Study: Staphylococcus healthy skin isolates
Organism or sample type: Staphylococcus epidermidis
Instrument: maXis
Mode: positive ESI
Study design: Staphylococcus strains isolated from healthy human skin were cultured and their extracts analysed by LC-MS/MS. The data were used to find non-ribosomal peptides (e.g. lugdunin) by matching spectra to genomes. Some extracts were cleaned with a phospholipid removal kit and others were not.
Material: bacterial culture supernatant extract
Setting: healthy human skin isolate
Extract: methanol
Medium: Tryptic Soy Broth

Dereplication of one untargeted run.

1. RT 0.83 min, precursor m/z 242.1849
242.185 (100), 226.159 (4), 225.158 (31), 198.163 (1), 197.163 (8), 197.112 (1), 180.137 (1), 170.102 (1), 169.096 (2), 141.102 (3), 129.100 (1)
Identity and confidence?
Likely formula C12H23N3O2 ([M+H]+, ion C12H24N3O2+). (p = 0.73).
Peak formulas, by exact mass: 242.185 precursor; 225.158 C12H21N2O2+ (NH3 lost); 197.163 C11H21N2O+ (CH3NO lost); 169.096 C8H13N2O2+ (C4H11N lost); 141.102 C7H13N2O+; 129.100 C6H13N2O+
Ranked candidates for C12H23N3O2 [M+H]+: 0.40 3-(4-aminobutyl)-6-(2-methylpropyl)piperazine-2,5-dione, CC(C)CC1NC(=O)C(CCCCN)NC1=O; 0.10 3-(4-aminobutyl)-6-[(2S)-butan-2-yl]piperazine-2,5-dione, CCC(C)C1NC(=O)C(CCCCN)NC1=O (in silico); 0.50 something else

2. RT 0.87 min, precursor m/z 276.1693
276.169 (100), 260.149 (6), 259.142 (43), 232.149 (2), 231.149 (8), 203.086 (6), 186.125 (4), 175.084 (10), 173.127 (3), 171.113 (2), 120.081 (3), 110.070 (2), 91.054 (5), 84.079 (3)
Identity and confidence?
Ion formula C15H22N3O2+; adduct and structure open. (p = 0.98).
Peak formulas, by exact mass: 276.169 precursor; 259.142 C15H19N2O2+ (NH3 lost); 231.149 C14H19N2O+ (CH3NO lost); 173.127 C8H17N2O2+; 171.113 C8H15N2O2+; 120.081 C8H10N+; 110.070 C5H8N3+; 91.054 C7H7+; 84.079 C5H10N+

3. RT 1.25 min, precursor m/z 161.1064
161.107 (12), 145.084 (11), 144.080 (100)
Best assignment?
Likely formula C10H12N2 ([M+H]+, ion C10H13N2+). Class: Indoles and derivatives. (p = 0.97).
Peak formulas, by exact mass: 161.107 precursor; 144.080 C10H10N+ (NH3 lost)
Ranked candidates for C10H12N2 [M+H]+: 0.20 Tryptamine, NCCc1c[nH]c2ccccc12; 0.80 something else

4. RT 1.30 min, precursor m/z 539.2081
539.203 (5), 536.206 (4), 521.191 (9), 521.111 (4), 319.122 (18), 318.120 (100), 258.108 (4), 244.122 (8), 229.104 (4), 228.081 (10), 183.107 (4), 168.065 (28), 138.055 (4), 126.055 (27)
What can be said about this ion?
Likely formula C21H34N2O14 ([M+H]+, ion C21H35N2O14+). Class: Organooxygen compounds. (p = 0.93).
Peak formulas, by exact mass: 539.203 precursor; 521.191 C21H33N2O13+ (H2O lost); 318.120 C13H20NO8+; 228.081 C17H10N+; 168.065 C8H10NO3+; 138.055 C7H8NO2+; 126.055 C6H8NO2+
Ranked candidates for C21H34N2O14 [M+H]+: 0.06 CC(=O)NC1C(O)OC(CO)C(OC2OC(COC(C)=O)C(O)C(OC(C)C(=O)O)C2NC(C)=O)C1O (in silico); 0.04 (DAG)(NAM)-None, CC(=O)NC1C(OC2C(CO)OC(O)C(NC(C)=O)C2OC(C)C(=O)O)OC(COC(C)=O)C(O)C1O; 0.04 (NAG)(DAM)-None, CC(=O)NC1C(OC2C(COC(C)=O)OC(O)C(NC(C)=O)C2OC(C)C(=O)O)OC(CO)C(O)C1O; 0.86 something else

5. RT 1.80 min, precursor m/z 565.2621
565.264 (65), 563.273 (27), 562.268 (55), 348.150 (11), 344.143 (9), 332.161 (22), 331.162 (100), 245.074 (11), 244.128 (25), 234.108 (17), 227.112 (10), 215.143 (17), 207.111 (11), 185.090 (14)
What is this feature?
Likely formula C25H36N6O9 ([M+H]+, ion C25H37N6O9+). Class: Polypeptides. (p = 0.92).
Peak formulas, by exact mass: 565.264 precursor; 348.150 C12H22N5O7+; 244.128 C10H18N3O4+; 234.108 C8H16N3O5+; 215.143 C15H19O+

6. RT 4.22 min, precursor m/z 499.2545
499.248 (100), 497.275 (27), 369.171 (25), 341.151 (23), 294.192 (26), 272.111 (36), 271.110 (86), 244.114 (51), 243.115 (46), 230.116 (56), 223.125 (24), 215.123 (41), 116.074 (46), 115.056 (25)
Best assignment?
Not annotated.

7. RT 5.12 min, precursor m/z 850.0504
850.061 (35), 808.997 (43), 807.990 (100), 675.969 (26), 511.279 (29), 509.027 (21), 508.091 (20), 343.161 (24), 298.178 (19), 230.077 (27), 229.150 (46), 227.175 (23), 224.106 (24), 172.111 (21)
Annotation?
Not annotated.

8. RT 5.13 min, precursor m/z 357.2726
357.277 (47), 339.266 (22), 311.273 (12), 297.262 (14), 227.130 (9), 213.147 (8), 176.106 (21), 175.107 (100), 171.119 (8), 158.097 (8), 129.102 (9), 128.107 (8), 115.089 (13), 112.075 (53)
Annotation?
Likely formula C19H36N2O4 ([M+H]+, ion C19H37N2O4+). Class: Carboxylic acids and derivatives. (p = 0.94).
Peak formulas, by exact mass: 357.277 precursor; 339.266 C19H35N2O3+ (H2O lost); 227.130 C12H19O4+; 213.147 C12H21O3+; 176.106 C11H14NO+; 175.107 C7H15N2O3+; 158.097 C11H12N+; 129.102 C6H13N2O+; 128.107 C7H14NO+; 112.075 C6H10NO+
Ranked candidates for C19H36N2O4 [M+H]+: 0.09 CCCCCCCCCCCC(=O)NC(CCCNC(C)=O)C(=O)O (in silico); 0.09 CCCCCCCCCCCC(=O)NCCCC(NC(C)=O)C(=O)O (in silico); 0.82 something else

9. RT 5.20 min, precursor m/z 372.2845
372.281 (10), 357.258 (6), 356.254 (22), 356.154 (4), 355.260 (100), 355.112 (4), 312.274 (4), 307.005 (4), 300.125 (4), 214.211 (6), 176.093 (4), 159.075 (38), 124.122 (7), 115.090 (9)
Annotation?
Likely formula C19H37N3O4 ([M+H]+, ion C19H38N3O4+). Class: Carboxylic acids and derivatives. (p = 0.94).
Peak formulas, by exact mass: 372.281 precursor; 356.254 C18H34N3O4+ (CH4 lost); 355.260 C19H35N2O4+ (NH3 lost); 159.075 C6H11N2O3+

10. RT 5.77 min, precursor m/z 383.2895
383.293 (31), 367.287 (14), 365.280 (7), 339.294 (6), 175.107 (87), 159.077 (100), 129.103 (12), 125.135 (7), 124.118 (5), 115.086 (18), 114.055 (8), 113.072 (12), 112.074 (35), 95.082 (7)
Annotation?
Likely formula C21H38N2O4 ([M+H]+, ion C21H39N2O4+). Class: Carboxylic acids and derivatives. (p = 0.72).
Peak formulas, by exact mass: 383.293 precursor; 365.280 C21H37N2O3+ (H2O lost); 175.107 C7H15N2O3+; 159.077 C6H11N2O3+; 129.103 C6H13N2O+; 115.086 C5H11N2O+; 114.055 C5H8NO2+; 113.072 C5H9N2O+; 112.074 C6H10NO+

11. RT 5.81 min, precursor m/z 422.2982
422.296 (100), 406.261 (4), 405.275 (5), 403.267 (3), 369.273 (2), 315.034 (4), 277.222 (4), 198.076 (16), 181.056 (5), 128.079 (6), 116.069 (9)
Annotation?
Likely formula C21H41N3O4 ([M+Na]+, ion C21H41N3NaO4+). Class: Carboxylic acids and derivatives. This ion alone may not settle the call. (p = 0.91).
Peak formulas, by exact mass: 422.296 precursor; 405.275 C21H38N2NaO4+ (NH3 lost); 277.222 C15H30N2NaO+; 181.056 C6H10N2NaO3+; 128.079 C3H11N3NaO+; 116.069 C5H10NO2+

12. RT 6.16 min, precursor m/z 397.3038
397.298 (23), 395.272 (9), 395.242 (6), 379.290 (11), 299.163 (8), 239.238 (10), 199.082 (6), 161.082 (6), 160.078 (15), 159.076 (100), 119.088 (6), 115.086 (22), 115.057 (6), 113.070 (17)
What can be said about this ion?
Ion formula C22H41N2O4+; adduct and structure open. (p = 0.96).
Peak formulas, by exact mass: 239.238 C16H31O+; 159.076 C6H11N2O3+; 115.086 C5H11N2O+; 113.070 C5H9N2O+

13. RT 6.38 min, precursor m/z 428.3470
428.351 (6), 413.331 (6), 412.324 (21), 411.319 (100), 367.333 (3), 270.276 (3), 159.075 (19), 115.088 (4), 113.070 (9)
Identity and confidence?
Likely formula C23H45N3O4 ([M+H]+, ion C23H46N3O4+). (p = 0.78).
Peak formulas, by exact mass: 428.351 precursor; 411.319 C23H43N2O4+ (NH3 lost); 159.075 C6H11N2O3+; 115.088 C5H11N2O+; 113.070 C5H9N2O+

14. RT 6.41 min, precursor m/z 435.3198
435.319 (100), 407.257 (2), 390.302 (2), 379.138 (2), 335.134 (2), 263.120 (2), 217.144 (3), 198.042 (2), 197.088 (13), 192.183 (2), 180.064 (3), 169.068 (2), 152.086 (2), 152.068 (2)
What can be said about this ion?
Likely formula C23H44N2O4 ([M+Na]+, ion C23H44N2NaO4+). Class: Carboxylic acids and derivatives. This ion alone may not settle the call. (p = 0.93).
Peak formulas, by exact mass: 435.319 precursor; 390.302 C22H41NNaO3+ (CH3NO lost); 217.144 C11H21O4+; 197.088 C7H14N2NaO3+; 152.068 C6H11NNaO2+

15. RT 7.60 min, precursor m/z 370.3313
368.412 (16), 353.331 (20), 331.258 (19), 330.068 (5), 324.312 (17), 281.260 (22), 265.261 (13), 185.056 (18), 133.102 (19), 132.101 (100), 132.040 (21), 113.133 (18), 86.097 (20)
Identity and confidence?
Ion formula C22H44NO3+; adduct and structure open. (p = 0.96).
Peak formulas, by exact mass: 132.101 C6H14NO2+; 113.133 C8H17+; 86.097 C5H12N+

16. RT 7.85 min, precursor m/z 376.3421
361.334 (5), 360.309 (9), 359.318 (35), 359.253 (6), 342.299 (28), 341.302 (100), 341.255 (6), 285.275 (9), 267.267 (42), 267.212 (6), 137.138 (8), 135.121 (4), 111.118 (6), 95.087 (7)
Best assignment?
Ion formula C21H46NO4+; adduct and structure open. Class: Glycerolipids. (p = 1.00).
Peak formulas, by exact mass: 360.309 C20H42NO4+ (CH4 lost); 359.318 C21H43O4+ (NH3 lost); 342.299 C20H40NO3+ (CH6O lost); 341.302 C21H41O3+ (H2O + NH3 lost); 267.267 C18H35O+; 111.118 C8H15+; 95.087 C7H11+
